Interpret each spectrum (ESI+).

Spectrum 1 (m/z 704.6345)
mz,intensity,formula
121.0994,101,
127.1477,90,C9H19+
167.1706,58,
184.0829,76,
203.1777,60,
220.1009,64,
221.1402,47,
235.2296,155,
276.8691,60,
308.1213,76,
369.3498,999,C27H45+
370.3270,107,
370.3593,189,C27H46+•
418.8574,50,
424.9576,67,
510.8389,124,
511.4666,65,
557.0895,54,
582.6644,44,
669.0924,72,
697.2666,59,
704.6400,76,C48H82NO2+ precursor
Annotation: Lipid: CE 21:4 (C48H78O2, [M+NH4]+).

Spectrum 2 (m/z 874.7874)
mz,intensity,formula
57.0698,14,
81.0708,28,
95.0838,21,
109.0994,12,
166.1606,11,
263.2383,25,
265.2503,16,
311.2578,12,
337.2682,14,
339.2905,15,
575.5030,999,C37H67O4+
576.5087,203,
577.5141,66,
578.5300,13,
601.5159,66,C39H69O4+
602.5212,11,
603.5323,389,C39H71O4+
604.5397,78,
729.7563,15,
857.7596,24,
858.7619,11,
874.7795,262,C55H104NO6+ precursor
Annotation: [M+NH4]+ of TG 52:3, C55H100O6 (rule-based lipid annotation).

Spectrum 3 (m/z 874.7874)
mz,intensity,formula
69.0696,11,
237.2215,11,
265.2503,27,
339.2875,15,
575.5028,999,C37H67O4+
576.5060,141,
577.5129,15,
601.5212,16,
603.5341,509,C39H71O4+
604.5377,70,
857.7498,23,
874.7827,216,C55H104NO6+ precursor
Annotation: triacylglycerol; TG 52:3; C55H100O6; [M+NH4]+.

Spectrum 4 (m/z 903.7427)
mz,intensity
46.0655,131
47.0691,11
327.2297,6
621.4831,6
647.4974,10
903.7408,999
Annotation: Unassigned.

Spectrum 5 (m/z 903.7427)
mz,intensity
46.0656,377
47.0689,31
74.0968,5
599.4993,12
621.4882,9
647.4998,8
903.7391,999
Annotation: Unassigned.

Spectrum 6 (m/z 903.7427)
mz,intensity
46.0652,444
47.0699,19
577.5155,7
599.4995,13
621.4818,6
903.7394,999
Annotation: No annotation.

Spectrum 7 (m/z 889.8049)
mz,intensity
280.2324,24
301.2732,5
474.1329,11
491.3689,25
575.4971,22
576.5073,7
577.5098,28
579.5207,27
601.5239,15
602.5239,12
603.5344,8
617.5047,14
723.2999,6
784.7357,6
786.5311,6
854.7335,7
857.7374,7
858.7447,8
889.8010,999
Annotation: Unassigned.

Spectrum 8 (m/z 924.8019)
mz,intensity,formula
67.0546,147,C5H7+
135.1155,106,
137.1296,82,
149.1308,102,
231.2079,89,
269.2239,71,
287.2340,116,
297.2610,128,
313.2492,127,
315.2685,64,C22H35O+
339.2927,152,C24H37N+•
575.4991,764,
577.5131,72,
601.5150,222,
603.5352,203,C39H71O4+
625.5198,256,C41H69O4+
627.5319,373,C41H71O4+
651.5333,685,C43H71O4+
652.5366,66,
907.7716,336,C59H103O6+ (NH3 lost)
908.7816,109,C59H104O6+•
924.7963,999,C59H106NO6+ precursor
Annotation: Lipid: TG 56:6 (C59H102O6, [M+NH4]+).

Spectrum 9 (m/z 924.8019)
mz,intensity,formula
67.0546,67,C5H7+
109.1005,101,C8H13+
137.1322,57,C10H17+
203.1792,122,C15H23+
271.2386,67,
289.2501,137,
297.2512,64,
313.2531,148,C22H33O+
313.2719,211,
315.2689,76,C22H35O+
323.2665,61,
575.4998,374,
577.5156,258,
601.5208,218,
603.5311,493,
625.5181,350,C41H69O4+
626.5229,57,
627.5331,217,C41H71O4+
651.5306,319,
907.7698,443,
908.7681,94,C58H102NO6+ (CH4 lost)
924.7983,999,C59H106NO6+ precursor
Annotation: triacylglycerol; TG 56:6; C59H102O6; [M+NH4]+.

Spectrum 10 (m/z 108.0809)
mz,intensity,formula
41.0385,212,C3H5+ (C4H5N lost)
42.0330,27,C2H4N+ (C5H6 lost)
42.0423,46,
57.9885,7,
62.9994,9,
65.0386,107,C5H5+ (C2H5N lost)
66.0324,29,
67.0549,140,C5H7+ (C2H3N lost)
79.0543,11,C6H7+ (CH3N lost)
80.0490,133,C5H6N+ (C2H4 lost)
80.0984,8,
81.0697,21,C6H9+ (HCN lost)
90.9034,9,
92.0487,175,C6H6N+ (CH4 lost)
93.0446,19,
106.0641,50,
108.0806,999,C7H10N+ precursor
Annotation: The ion is C7H10N+. Class: Pyridines and derivatives. Estimated probability 1.00.

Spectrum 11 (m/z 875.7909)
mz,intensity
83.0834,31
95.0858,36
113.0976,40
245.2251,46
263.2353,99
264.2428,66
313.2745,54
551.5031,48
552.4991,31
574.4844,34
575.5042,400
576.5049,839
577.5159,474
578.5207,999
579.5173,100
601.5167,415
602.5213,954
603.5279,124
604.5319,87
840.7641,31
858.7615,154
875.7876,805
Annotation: Unknown.

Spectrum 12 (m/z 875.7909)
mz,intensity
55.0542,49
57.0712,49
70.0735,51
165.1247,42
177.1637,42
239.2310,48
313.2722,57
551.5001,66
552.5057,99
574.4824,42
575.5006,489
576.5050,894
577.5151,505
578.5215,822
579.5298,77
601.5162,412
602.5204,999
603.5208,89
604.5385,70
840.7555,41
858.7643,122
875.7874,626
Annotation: No confident match or formula.

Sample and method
Sample origin: Homo sapiens
Mass spectrometer: 6545 Q-TOF LC/MS
This injection: dose: 20 uL injection
Dataset: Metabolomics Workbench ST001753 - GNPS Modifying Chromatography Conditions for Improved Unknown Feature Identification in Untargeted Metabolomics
Tags: GNPS
